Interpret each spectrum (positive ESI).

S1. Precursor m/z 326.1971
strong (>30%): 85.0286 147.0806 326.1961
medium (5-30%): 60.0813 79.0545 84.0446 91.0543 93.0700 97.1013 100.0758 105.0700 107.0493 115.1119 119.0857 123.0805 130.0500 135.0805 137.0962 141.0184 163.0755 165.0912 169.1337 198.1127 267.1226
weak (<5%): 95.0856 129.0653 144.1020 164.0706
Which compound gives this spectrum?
Lipid: CAR 10:3;O (C17H27NO5, [M+H]+). Only the carbons, unsaturation and extra oxygens of the chain are known. RT 2.1 min.
Assigned peaks: 60.0813 C3H10N+ | 79.0545 C6H7+ | 84.0446 C4H6NO+ | 85.0286 C4H5O2+ | 91.0543 C7H7+ | 93.0700 C7H9+ | 95.0856 C7H11+ | 97.1013 C7H13+ | 100.0758 C5H10NO+ | 105.0700 C8H9+ | 107.0493 C7H7O+ | 115.1119 C7H15O+ | 119.0857 C9H11+ | 123.0805 C8H11O+ | 130.0500 C5H8NO3+ loss of C12H20O2 | 135.0805 C9H11O+ loss of C8H17NO4 | 137.0962 C9H13O+ loss of C8H15NO4 | 141.0184 C6H5O4+ loss of C11H23NO | 144.1020 C7H14NO2+ loss of C10H14O3 | 147.0806 C10H11O+ loss of C7H17NO4 | 163.0755 C10H11O2+ loss of C7H17NO3 | 164.0706 C9H10NO2+ loss of C8H18O3 | 165.0912 C10H13O2+ loss of C7H15NO3 | 198.1127 C10H16NO3+ loss of C7H12O2 | 267.1226 C14H19O5+ loss of C3H9N | 326.1961 C17H28NO5+ (precursor)

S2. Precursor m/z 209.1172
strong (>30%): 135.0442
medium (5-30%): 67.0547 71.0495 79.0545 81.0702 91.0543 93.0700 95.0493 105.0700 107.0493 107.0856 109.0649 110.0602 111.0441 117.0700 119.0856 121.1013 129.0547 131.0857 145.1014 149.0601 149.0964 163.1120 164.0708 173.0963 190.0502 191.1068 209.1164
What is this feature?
The ion is C12H17O3+. Possibly formed in the source. Confidence 0.91. RT 2.1 min.
Assigned peaks: 67.0547 C5H7+ loss of C7H10O3 | 71.0495 C4H7O+ loss of C8H10O2 | 79.0545 C6H7+ loss of C6H10O3 | 81.0702 C6H9+ loss of C6H8O3 | 91.0543 C7H7+ loss of C5H10O3 | 93.0700 C7H9+ loss of C5H8O3 | 95.0493 C6H7O+ loss of C6H10O2 | 105.0700 C8H9+ loss of C4H8O3 | 107.0493 C7H7O+ loss of C5H10O2 | 107.0856 C8H11+ loss of C4H6O3 | 109.0649 C7H9O+ loss of C5H8O2 | 111.0441 C6H7O2+ loss of C6H10O | 117.0700 C9H9+ loss of C3H8O3 | 119.0856 C9H11+ loss of C3H6O3 | 121.1013 C9H13+ loss of C3H4O3 | 129.0547 C6H9O3+ loss of C6H8 | 131.0857 C10H11+ loss of C2H6O3 | 135.0442 C8H7O2+ loss of C4H10O | 145.1014 C11H13+ loss of CH2O2 + H2O | 149.0601 C9H9O2+ loss of C3H8O | 149.0964 C10H13O+ loss of C2H4O2 | 163.1120 C11H15O+ loss of CH2O2 | 173.0963 C12H13O+ loss of 2 H2O | 191.1068 C12H15O2+ loss of H2O | 209.1164 C12H17O3+ (precursor)

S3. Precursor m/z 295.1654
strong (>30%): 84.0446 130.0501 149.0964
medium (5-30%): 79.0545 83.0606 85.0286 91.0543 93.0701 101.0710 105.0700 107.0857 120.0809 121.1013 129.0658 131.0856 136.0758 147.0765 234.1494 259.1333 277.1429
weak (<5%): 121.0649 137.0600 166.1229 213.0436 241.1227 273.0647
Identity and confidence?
Likely formula C15H22N2O4 ([M+H]+, ion C15H23N2O4+). Confidence 0.94. RT 2.1 min.
Assigned peaks: 79.0545 C6H7+ | 83.0606 C4H7N2+ | 84.0446 C4H6NO+ | 85.0286 C4H5O2+ | 91.0543 C7H7+ | 93.0701 C7H9+ | 101.0710 C4H9N2O+ loss of C11H14O3 | 105.0700 C8H9+ loss of C7H14N2O4 | 107.0857 C8H11+ loss of C7H12N2O4 | 120.0809 C8H10N+ loss of C7H13NO4 | 121.0649 C8H9O+ loss of C7H14N2O3 | 121.1013 C9H13+ loss of C6H10N2O4 | 129.0658 C5H9N2O2+ loss of C10H14O2 | 130.0501 C5H8NO3+ loss of C10H15NO | 131.0856 C10H11+ loss of C5H12N2O4 | 136.0758 C8H10NO+ loss of C7H13NO3 | 137.0600 C8H9O2+ loss of C7H14N2O2 | 147.0765 C5H11N2O3+ loss of C10H12O | 149.0964 C10H13O+ loss of C5H10N2O3 | 166.1229 C10H16NO+ loss of C5H7NO3 | 234.1494 C14H20NO2+ loss of CH3NO2

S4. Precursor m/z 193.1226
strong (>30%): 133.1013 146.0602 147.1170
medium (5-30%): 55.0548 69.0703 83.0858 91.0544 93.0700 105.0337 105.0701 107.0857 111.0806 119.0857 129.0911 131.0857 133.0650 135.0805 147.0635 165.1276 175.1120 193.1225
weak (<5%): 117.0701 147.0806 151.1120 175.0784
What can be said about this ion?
The ion is C12H17O2+. Confidence 1.00. RT 2.1 min.
Assigned peaks: 55.0548 C4H7+ loss of C8H10O2 | 69.0703 C5H9+ loss of C7H8O2 | 83.0858 C6H11+ loss of C6H6O2 | 91.0544 C7H7+ loss of C5H10O2 | 93.0700 C7H9+ loss of C5H8O2 | 105.0337 C7H5O+ loss of C5H12O | 105.0701 C8H9+ loss of C4H8O2 | 107.0857 C8H11+ loss of C4H6O2 | 111.0806 C7H11O+ loss of C5H6O | 117.0701 C9H9+ loss of C3H8O2 | 119.0857 C9H11+ loss of C3H6O2 | 129.0911 C7H13O2+ loss of C5H4 | 131.0857 C10H11+ loss of C2H6O2 | 133.0650 C9H9O+ loss of C3H8O | 133.1013 C10H13+ loss of C2H4O2 | 135.0805 C9H11O+ loss of C3H6O | 147.0806 C10H11O+ loss of C2H6O | 147.1170 C11H15+ loss of CH2O2 | 151.1120 C10H15O+ loss of C2H2O | 165.1276 C11H17O+ loss of CO | 175.1120 C12H15O+ loss of H2O | 193.1225 C12H17O2+ (precursor)
Ranked candidates: Jasmonic acid, CCC=CCC1C(=O)CCC1CC(=O)O as [M+H-H2O]+ 27% | CC1(C)C2CC=C(C=CC(=O)O)C1C2 as [M+H]+ 8% | something else 65%

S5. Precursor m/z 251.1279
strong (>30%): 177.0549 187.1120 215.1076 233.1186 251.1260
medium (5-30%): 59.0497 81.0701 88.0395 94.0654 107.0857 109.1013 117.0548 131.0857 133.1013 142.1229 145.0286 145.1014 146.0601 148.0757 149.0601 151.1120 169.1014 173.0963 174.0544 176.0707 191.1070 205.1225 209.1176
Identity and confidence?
Likely formula C14H18O4 ([M+H]+, ion C14H19O4+). Confidence 0.78. RT 2.2 min.
Assigned peaks: 59.0497 C3H7O+ loss of C11H12O3 | 81.0701 C6H9+ loss of C8H10O4 | 107.0857 C8H11+ loss of C6H8O4 | 109.1013 C8H13+ loss of C6H6O4 | 117.0548 C5H9O3+ loss of C9H10O | 131.0857 C10H11+ loss of C4H8O4 | 133.1013 C10H13+ loss of C4H6O4 | 145.1014 C11H13+ loss of C3H6O4 | 149.0601 C9H9O2+ loss of C5H10O2 | 151.1120 C10H15O+ loss of C4H4O3 | 169.1014 C13H13+ loss of CH6O4 | 173.0963 C12H13O+ loss of C2H6O3 | 177.0549 C10H9O3+ loss of C4H10O | 187.1120 C13H15O+ loss of CH2O2 + H2O | 191.1070 C12H15O2+ loss of C2H4O2 | 205.1225 C13H17O2+ loss of CH2O2 | 209.1176 C12H17O3+ loss of C2H2O | 215.1076 C14H15O2+ loss of 2 H2O | 233.1186 C14H17O3+ loss of H2O | 251.1260 C14H19O4+ (precursor)

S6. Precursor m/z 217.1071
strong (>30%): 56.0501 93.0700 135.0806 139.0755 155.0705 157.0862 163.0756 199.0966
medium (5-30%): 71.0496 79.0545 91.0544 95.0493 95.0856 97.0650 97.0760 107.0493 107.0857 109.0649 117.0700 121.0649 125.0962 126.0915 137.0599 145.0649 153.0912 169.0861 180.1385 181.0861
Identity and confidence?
Likely formula C10H16O5 ([M+H]+, ion C10H17O5+). Confidence 0.92. RT 2.2 min.
Assigned peaks: 71.0496 C4H7O+ loss of C6H10O4 | 79.0545 C6H7+ loss of C4H10O5 | 91.0544 C7H7+ loss of C3H10O5 | 93.0700 C7H9+ loss of C3H8O5 | 95.0493 C6H7O+ loss of C4H10O4 | 95.0856 C7H11+ loss of C3H6O5 | 97.0650 C6H9O+ loss of C4H8O4 | 107.0493 C7H7O+ loss of C3H10O4 | 107.0857 C8H11+ loss of C2H6O5 | 109.0649 C7H9O+ loss of C3H8O4 | 117.0700 C9H9+ loss of CH8O5 | 121.0649 C8H9O+ loss of C2H8O4 | 125.0962 C8H13O+ loss of C2H4O4 | 135.0806 C9H11O+ loss of CH6O4 | 137.0599 C8H9O2+ loss of C2H8O3 | 139.0755 C8H11O2+ loss of C2H6O3 | 145.0649 C10H9O+ loss of H8O4 | 153.0912 C9H13O2+ loss of CH2O2 + H2O | 155.0705 C8H11O3+ loss of C2H6O2 | 157.0862 C8H13O3+ loss of C2H4O2 | 163.0756 C10H11O2+ loss of 3 H2O | 169.0861 C9H13O3+ loss of CH4O2 | 181.0861 C10H13O3+ loss of 2 H2O | 199.0966 C10H15O4+ loss of H2O

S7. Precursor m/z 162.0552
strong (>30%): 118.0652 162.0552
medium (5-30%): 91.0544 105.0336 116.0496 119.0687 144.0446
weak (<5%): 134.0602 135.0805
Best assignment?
[M+H]+, C9H7NO2, O=C(O)c1c[nH]c2ccccc12, Indole-3-carboxylic acid [level 2]. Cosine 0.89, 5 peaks. RT 2.2 min.
Assigned peaks: 91.0544 C7H7+ loss of C2HNO2 | 116.0496 C8H6N+ loss of CH2O2 | 118.0652 C8H8N+ loss of CO2 | 134.0602 C8H8NO+ loss of CO | 144.0446 C9H6NO+ loss of H2O | 162.0552 C9H8NO2+ (precursor)

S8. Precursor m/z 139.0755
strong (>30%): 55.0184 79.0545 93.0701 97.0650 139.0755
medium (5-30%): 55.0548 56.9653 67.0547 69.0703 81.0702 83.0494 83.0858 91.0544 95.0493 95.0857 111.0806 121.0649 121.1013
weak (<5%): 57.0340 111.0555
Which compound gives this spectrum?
The ion is C8H11O2+. Confidence 1.00. RT 2.2 min.
Assigned peaks: 55.0184 C3H3O+ loss of C5H8O | 55.0548 C4H7+ loss of C4H4O2 | 57.0340 C3H5O+ loss of C5H6O | 67.0547 C5H7+ loss of C3H4O2 | 69.0703 C5H9+ loss of C3H2O2 | 79.0545 C6H7+ loss of C2H4O2 | 81.0702 C6H9+ loss of C2H2O2 | 83.0494 C5H7O+ loss of C3H4O | 83.0858 C6H11+ loss of C2O2 | 91.0544 C7H7+ loss of CH4O2 | 93.0701 C7H9+ loss of CH2O2 | 95.0493 C6H7O+ loss of C2H4O | 95.0857 C7H11+ loss of CO2 | 97.0650 C6H9O+ loss of C2H2O | 111.0806 C7H11O+ loss of CO | 121.0649 C8H9O+ loss of H2O | 139.0755 C8H11O2+ (precursor)

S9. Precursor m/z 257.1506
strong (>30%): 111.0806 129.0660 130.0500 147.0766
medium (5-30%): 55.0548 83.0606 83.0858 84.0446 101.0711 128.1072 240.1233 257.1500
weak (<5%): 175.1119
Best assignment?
The ion is C12H21N2O4+. Confidence 1.00. RT 2.2 min.
Assigned peaks: 55.0548 C4H7+ | 83.0606 C4H7N2+ loss of C8H14O4 | 83.0858 C6H11+ loss of C6H10N2O4 | 84.0446 C4H6NO+ loss of C8H15NO3 | 101.0711 C4H9N2O+ loss of C8H12O3 | 111.0806 C7H11O+ loss of C5H10N2O3 | 128.1072 C7H14NO+ loss of C5H7NO3 | 129.0660 C5H9N2O2+ loss of C7H12O2 | 130.0500 C5H8NO3+ loss of C7H13NO | 147.0766 C5H11N2O3+ loss of C7H10O | 240.1233 C12H18NO4+ loss of NH3 | 257.1500 C12H21N2O4+ (precursor)

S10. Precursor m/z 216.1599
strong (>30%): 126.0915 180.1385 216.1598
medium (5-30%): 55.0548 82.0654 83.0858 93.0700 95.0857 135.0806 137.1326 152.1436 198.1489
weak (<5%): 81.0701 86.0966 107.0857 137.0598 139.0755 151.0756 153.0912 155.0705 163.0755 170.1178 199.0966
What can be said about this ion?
The ion is C11H22NO3+. Confidence 1.00. RT 2.2 min.
Assigned peaks: 55.0548 C4H7+ loss of C7H15NO3 | 81.0701 C6H9+ loss of C5H13NO3 | 82.0654 C5H8N+ loss of C6H14O3 | 83.0858 C6H11+ loss of C5H11NO3 | 86.0966 C5H12N+ loss of C6H10O3 | 93.0700 C7H9+ loss of C4H13NO3 | 95.0857 C7H11+ loss of C4H11NO3 | 107.0857 C8H11+ loss of C3H11NO3 | 126.0915 C7H12NO+ loss of C4H10O2 | 135.0806 C9H11O+ loss of C2H11NO2 | 137.1326 C10H17+ loss of CH5NO3 | 139.0755 C8H11O2+ loss of C3H11NO | 152.1436 C10H18N+ loss of CH2O2 + H2O | 153.0912 C9H13O2+ loss of C2H9NO | 170.1178 C9H16NO2+ loss of C2H6O | 180.1385 C11H18NO+ loss of 2 H2O | 198.1489 C11H20NO2+ loss of H2O | 216.1598 C11H22NO3+ (precursor)

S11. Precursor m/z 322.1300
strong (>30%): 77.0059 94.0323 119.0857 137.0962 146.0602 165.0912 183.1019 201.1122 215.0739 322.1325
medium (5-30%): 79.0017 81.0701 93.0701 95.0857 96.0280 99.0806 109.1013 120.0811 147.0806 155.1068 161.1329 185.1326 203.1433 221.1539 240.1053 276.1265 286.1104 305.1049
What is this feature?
Likely formula C13H23NO6S ([M+H]+, ion C13H24NO6S+). Confidence 0.95. RT 2.2 min.
Assigned peaks: 77.0059 C2H5OS+ | 81.0701 C6H9+ | 93.0701 C7H9+ | 94.0323 C2H8NOS+ | 95.0857 C7H11+ | 99.0806 C6H11O+ | 109.1013 C8H13+ | 119.0857 C9H11+ | 120.0811 C8H10N+ | 137.0962 C9H13O+ loss of C4H11NO5S | 146.0602 C9H8NO+ loss of C4H16O5S | 147.0806 C10H11O+ loss of C3H13NO5S | 155.1068 C9H15O2+ loss of C4H9NO4S | 161.1329 C12H17+ loss of CH7NO6S | 165.0912 C10H13O2+ loss of C3H11NO4S | 183.1019 C10H15O3+ loss of C3H9NO3S | 201.1122 C10H17O4+ loss of C3H7NO2S | 215.0739 C10H15O3S+ loss of C3H9NO3 | 240.1053 C12H18NO2S+ loss of CH6O4 | 276.1265 C12H22NO4S+ loss of CH2O2 | 286.1104 C13H20NO4S+ loss of 2 H2O | 305.1049 C13H21O6S+ loss of NH3 | 322.1325 C13H24NO6S+ (precursor)
Ranked candidates for C13H23NO6S [M+H]+: NC(CSC(CCCCCCC(=O)O)CC(=O)O)C(=O)O (in silico) 13% | something else 87%

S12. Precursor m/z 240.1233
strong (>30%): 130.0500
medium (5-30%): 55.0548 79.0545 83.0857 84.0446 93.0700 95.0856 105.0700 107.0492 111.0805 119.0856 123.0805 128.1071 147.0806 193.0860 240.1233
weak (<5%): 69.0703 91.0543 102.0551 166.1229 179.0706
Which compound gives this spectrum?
The ion is C12H18NO4+. Confidence 1.00. RT 2.2 min.
Assigned peaks: 55.0548 C4H7+ loss of C8H11NO4 | 69.0703 C5H9+ loss of C7H9NO4 | 79.0545 C6H7+ loss of C6H11NO4 | 83.0857 C6H11+ loss of C6H7NO4 | 84.0446 C4H6NO+ loss of C8H12O3 | 91.0543 C7H7+ loss of C5H11NO4 | 93.0700 C7H9+ loss of C5H9NO4 | 95.0856 C7H11+ loss of C5H7NO4 | 102.0551 C4H8NO2+ loss of C8H10O2 | 105.0700 C8H9+ loss of C4H9NO4 | 107.0492 C7H7O+ loss of C5H11NO3 | 111.0805 C7H11O+ loss of C5H7NO3 | 119.0856 C9H11+ loss of C3H7NO4 | 123.0805 C8H11O+ loss of C4H7NO3 | 128.1071 C7H14NO+ loss of C5H4O3 | 130.0500 C5H8NO3+ loss of C7H10O | 147.0806 C10H11O+ loss of C2H7NO3 | 166.1229 C10H16NO+ loss of C2H2O3 | 179.0706 C10H11O3+ loss of C2H7NO | 193.0860 C11H13O3+ loss of CH5NO | 240.1233 C12H18NO4+ (precursor)

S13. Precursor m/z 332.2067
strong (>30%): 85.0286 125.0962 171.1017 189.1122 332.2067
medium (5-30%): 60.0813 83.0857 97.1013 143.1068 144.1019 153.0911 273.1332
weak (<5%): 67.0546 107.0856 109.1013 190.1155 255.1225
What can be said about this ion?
acylcarnitine; CAR 9:1;O2; C16H29NO6; [M+H]+. Only the carbons, unsaturation and extra oxygens of the chain are known. RT 2.2 min.
Assigned peaks: 60.0813 C3H10N+ | 67.0546 C5H7+ | 83.0857 C6H11+ | 85.0286 C4H5O2+ | 97.1013 C7H13+ | 107.0856 C8H11+ | 109.1013 C8H13+ | 125.0962 C8H13O+ | 143.1068 C8H15O2+ loss of C8H15NO4 | 144.1019 C7H14NO2+ loss of C9H16O4 | 153.0911 C9H13O2+ loss of C7H17NO4 | 171.1017 C9H15O3+ loss of C7H15NO3 | 189.1122 C9H17O4+ loss of C7H13NO2 | 255.1225 C13H19O5+ loss of C3H11NO | 273.1332 C13H21O6+ loss of C3H9N | 332.2067 C16H30NO6+ (precursor)

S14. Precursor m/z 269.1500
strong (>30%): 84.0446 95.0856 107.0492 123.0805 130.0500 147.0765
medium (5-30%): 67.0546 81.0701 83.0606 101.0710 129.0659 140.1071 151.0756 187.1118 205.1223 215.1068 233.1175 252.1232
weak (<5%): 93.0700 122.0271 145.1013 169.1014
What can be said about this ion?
Likely formula C13H20N2O4 ([M+H]+, ion C13H21N2O4+). Confidence 0.93. RT 2.2 min.
Assigned peaks: 67.0546 C5H7+ | 81.0701 C6H9+ loss of C7H12N2O4 | 83.0606 C4H7N2+ loss of C9H14O4 | 84.0446 C4H6NO+ loss of C9H15NO3 | 93.0700 C7H9+ loss of C6H12N2O4 | 95.0856 C7H11+ loss of C6H10N2O4 | 101.0710 C4H9N2O+ loss of C9H12O3 | 107.0492 C7H7O+ loss of C6H14N2O3 | 123.0805 C8H11O+ loss of C5H10N2O3 | 129.0659 C5H9N2O2+ loss of C8H12O2 | 130.0500 C5H8NO3+ loss of C8H13NO | 140.1071 C8H14NO+ loss of C5H7NO3 | 145.1013 C11H13+ loss of C2H8N2O4 | 147.0765 C5H11N2O3+ loss of C8H10O | 151.0756 C9H11O2+ loss of C4H10N2O2 | 252.1232 C13H18NO4+ loss of NH3

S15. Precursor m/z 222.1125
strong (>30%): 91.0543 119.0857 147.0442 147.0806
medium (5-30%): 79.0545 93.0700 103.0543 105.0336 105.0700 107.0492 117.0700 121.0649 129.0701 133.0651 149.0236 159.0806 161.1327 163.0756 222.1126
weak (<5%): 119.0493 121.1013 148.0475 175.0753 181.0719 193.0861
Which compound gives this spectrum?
The ion is C12H16NO3+. Confidence 1.00. RT 2.2 min.
Assigned peaks: 79.0545 C6H7+ loss of C6H9NO3 | 91.0543 C7H7+ loss of C5H9NO3 | 93.0700 C7H9+ loss of C5H7NO3 | 103.0543 C8H7+ loss of C4H9NO3 | 105.0336 C7H5O+ loss of C5H11NO2 | 105.0700 C8H9+ loss of C4H7NO3 | 107.0492 C7H7O+ loss of C5H9NO2 | 117.0700 C9H9+ loss of C3H7NO3 | 119.0493 C8H7O+ loss of C4H9NO2 | 119.0857 C9H11+ loss of C3H5NO3 | 121.0649 C8H9O+ loss of C4H7NO2 | 121.1013 C9H13+ loss of C3H3NO3 | 129.0701 C10H9+ loss of C2H7NO3 | 133.0651 C9H9O+ loss of C3H7NO2 | 147.0442 C9H7O2+ loss of C3H9NO | 147.0806 C10H11O+ loss of C2H5NO2 | 149.0236 C8H5O3+ loss of C4H11N | 159.0806 C11H11O+ loss of CH5NO2 | 163.0756 C10H11O2+ loss of C2H5NO | 175.0753 C11H11O2+ loss of CH5NO | 193.0861 C11H13O3+ loss of CH3N | 222.1126 C12H16NO3+ (precursor)

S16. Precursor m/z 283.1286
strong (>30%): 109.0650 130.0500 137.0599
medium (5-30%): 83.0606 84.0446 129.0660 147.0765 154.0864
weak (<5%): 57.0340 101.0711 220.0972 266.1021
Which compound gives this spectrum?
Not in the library, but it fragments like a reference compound (CC=CC=CC(=O)NC(CCC(N)=O)C(=O)O) offset by +42.0106 = +C2H2O. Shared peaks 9, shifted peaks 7. Likely C13H18N2O5, observed as [M+H]+. The formula is firmer than the structure. RT 2.3 min.
Assigned peaks: 57.0340 C3H5O+ | 83.0606 C4H7N2+ | 84.0446 C4H6NO+ loss of C9H13NO4 | 101.0711 C4H9N2O+ loss of C9H10O4 | 109.0650 C7H9O+ loss of C6H10N2O4 | 129.0660 C5H9N2O2+ loss of C8H10O3 | 130.0500 C5H8NO3+ loss of C8H11NO2 | 137.0599 C8H9O2+ loss of C5H10N2O3 | 147.0765 C5H11N2O3+ loss of C8H8O2 | 154.0864 C8H12NO2+ loss of C5H7NO3 | 266.1021 C13H16NO5+ loss of NH3

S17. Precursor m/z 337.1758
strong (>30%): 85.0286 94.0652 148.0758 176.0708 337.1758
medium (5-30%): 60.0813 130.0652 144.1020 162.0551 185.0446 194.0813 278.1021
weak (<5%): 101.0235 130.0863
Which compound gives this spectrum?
Likely formula C17H24N2O5 ([M+H]+, ion C17H25N2O5+). Confidence 0.90. RT 2.3 min.
Assigned peaks: 60.0813 C3H10N+ | 85.0286 C4H5O2+ | 94.0652 C6H8N+ | 101.0235 C4H5O3+ | 130.0652 C9H8N+ | 130.0863 C6H12NO2+ | 144.1020 C7H14NO2+ loss of C10H11NO3 | 148.0758 C9H10NO+ loss of C8H15NO4 | 162.0551 C9H8NO2+ loss of C8H17NO3 | 176.0708 C10H10NO2+ loss of C7H15NO3 | 185.0446 C8H9O5+ loss of C9H16N2 | 194.0813 C10H12NO3+ loss of C7H13NO2 | 278.1021 C14H16NO5+ loss of C3H9N | 337.1758 C17H25N2O5+ (precursor)
Ranked candidates for C17H24N2O5 [M+H]+: C[N+](C)(C)CC(CC(=O)[O-])OC(=O)CCC(=O)Nc1ccccc1 (in silico) 22% | something else 78%

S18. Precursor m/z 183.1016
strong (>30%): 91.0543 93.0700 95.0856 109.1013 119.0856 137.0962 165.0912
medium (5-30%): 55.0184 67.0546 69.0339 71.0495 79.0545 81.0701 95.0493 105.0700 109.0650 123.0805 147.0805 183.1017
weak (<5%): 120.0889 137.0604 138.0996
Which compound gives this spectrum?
The ion is C10H15O3+. Possibly formed in the source. Confidence 1.00. RT 2.3 min.
Assigned peaks: 55.0184 C3H3O+ loss of C7H12O2 | 67.0546 C5H7+ loss of C5H8O3 | 69.0339 C4H5O+ loss of C6H10O2 | 71.0495 C4H7O+ loss of C6H8O2 | 79.0545 C6H7+ loss of C4H8O3 | 81.0701 C6H9+ loss of C4H6O3 | 91.0543 C7H7+ loss of C3H8O3 | 93.0700 C7H9+ loss of C3H6O3 | 95.0493 C6H7O+ loss of C4H8O2 | 95.0856 C7H11+ loss of C3H4O3 | 105.0700 C8H9+ loss of C2H6O3 | 109.0650 C7H9O+ loss of C3H6O2 | 109.1013 C8H13+ loss of C2H2O3 | 119.0856 C9H11+ loss of CH2O2 + H2O | 123.0805 C8H11O+ loss of C2H4O2 | 137.0604 C8H9O2+ loss of C2H6O | 137.0962 C9H13O+ loss of CH2O2 | 147.0805 C10H11O+ loss of 2 H2O | 165.0912 C10H13O2+ loss of H2O | 183.1017 C10H15O3+ (precursor)

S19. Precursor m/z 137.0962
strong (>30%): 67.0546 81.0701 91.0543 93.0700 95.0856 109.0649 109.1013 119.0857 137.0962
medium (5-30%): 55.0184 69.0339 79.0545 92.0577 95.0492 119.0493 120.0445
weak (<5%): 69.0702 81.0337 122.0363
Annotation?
The ion is C9H13O+. Confidence 1.00. RT 2.3 min.
Assigned peaks: 55.0184 C3H3O+ loss of C6H10 | 67.0546 C5H7+ loss of C4H6O | 69.0339 C4H5O+ loss of C5H8 | 69.0702 C5H9+ loss of C4H4O | 79.0545 C6H7+ loss of C3H6O | 81.0337 C5H5O+ loss of C4H8 | 81.0701 C6H9+ loss of C3H4O | 91.0543 C7H7+ loss of C2H6O | 93.0700 C7H9+ loss of C2H4O | 95.0492 C6H7O+ loss of C3H6 | 95.0856 C7H11+ loss of C2H2O | 109.0649 C7H9O+ loss of C2H4 | 109.1013 C8H13+ loss of CO | 119.0857 C9H11+ loss of H2O | 137.0962 C9H13O+ (precursor)

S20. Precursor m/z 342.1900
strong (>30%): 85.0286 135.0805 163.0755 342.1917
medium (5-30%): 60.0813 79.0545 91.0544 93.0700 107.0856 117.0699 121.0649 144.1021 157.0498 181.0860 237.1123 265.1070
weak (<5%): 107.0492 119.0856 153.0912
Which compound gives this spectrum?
Fragments are those of a acylcarnitine. Mass fits CAR 10:3;O2, C17H27NO6, as [M+H]+. RT 2.3 min.
Assigned peaks: 60.0813 C3H10N+ | 79.0545 C6H7+ | 85.0286 C4H5O2+ | 91.0544 C7H7+ | 93.0700 C7H9+ | 107.0492 C7H7O+ | 107.0856 C8H11+ | 117.0699 C9H9+ | 119.0856 C9H11+ | 121.0649 C8H9O+ | 135.0805 C9H11O+ | 144.1021 C7H14NO2+ loss of C10H14O4 | 153.0912 C9H13O2+ loss of C8H15NO4 | 157.0498 C7H9O4+ loss of C10H19NO2 | 163.0755 C10H11O2+ loss of C7H17NO4 | 181.0860 C10H13O3+ loss of C7H15NO3 | 237.1123 C13H17O4+ loss of C4H11NO2 | 265.1070 C14H17O5+ loss of C3H11NO | 342.1917 C17H28NO6+ (precursor)

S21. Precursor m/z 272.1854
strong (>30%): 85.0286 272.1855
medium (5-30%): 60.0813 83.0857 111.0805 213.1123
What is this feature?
[M+H]+ of CAR 7:1, C14H25NO4 (rule-based lipid annotation). The chain is known only by its carbons and double bonds. RT 2.3 min.
Assigned peaks: 60.0813 C3H10N+ | 83.0857 C6H11+ loss of C8H15NO4 | 85.0286 C4H5O2+ loss of C10H21NO2 | 111.0805 C7H11O+ loss of C7H15NO3 | 213.1123 C11H17O4+ loss of C3H9N | 272.1855 C14H26NO4+ (precursor)

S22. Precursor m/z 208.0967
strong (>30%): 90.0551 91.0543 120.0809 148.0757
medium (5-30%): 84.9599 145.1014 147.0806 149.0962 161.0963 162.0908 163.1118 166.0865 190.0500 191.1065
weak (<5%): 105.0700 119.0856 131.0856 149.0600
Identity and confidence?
Likely formula C11H13NO3 ([M+H]+, ion C11H14NO3+). Confidence 0.97. RT 2.3 min.
Assigned peaks: 90.0551 C3H8NO2+ loss of C8H6O | 91.0543 C7H7+ loss of C4H7NO3 | 105.0700 C8H9+ loss of C3H5NO3 | 119.0856 C9H11+ loss of C2H3NO3 | 120.0809 C8H10N+ loss of C3H4O3 | 131.0856 C10H11+ loss of CH3NO3 | 147.0806 C10H11O+ loss of CH3NO2 | 148.0757 C9H10NO+ loss of C2H4O2 | 149.0600 C9H9O2+ loss of C2H5NO | 149.0962 C10H13O+ loss of CHNO2 | 162.0908 C10H12NO+ loss of CH2O2 | 166.0865 C9H12NO2+ loss of C2H2O
Ranked candidates for C11H13NO3 [M+H]+: phenylacetylalanine, CC(NC(=O)Cc1ccccc1)C(=O)O 20% | something else 80%

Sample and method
Organism or sample type: Homo sapiens
Mass spectrometer: Q Exactive
Study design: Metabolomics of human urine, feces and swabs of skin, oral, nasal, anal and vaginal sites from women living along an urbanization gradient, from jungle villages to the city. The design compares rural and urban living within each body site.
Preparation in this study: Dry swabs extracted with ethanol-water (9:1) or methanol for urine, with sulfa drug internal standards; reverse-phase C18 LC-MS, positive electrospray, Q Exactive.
Run details: material: urine; extract: methanol; method: C18 positive ESI, Q Exactive; clinical group: healthy
Project: Amerindians UrbanizationGradient
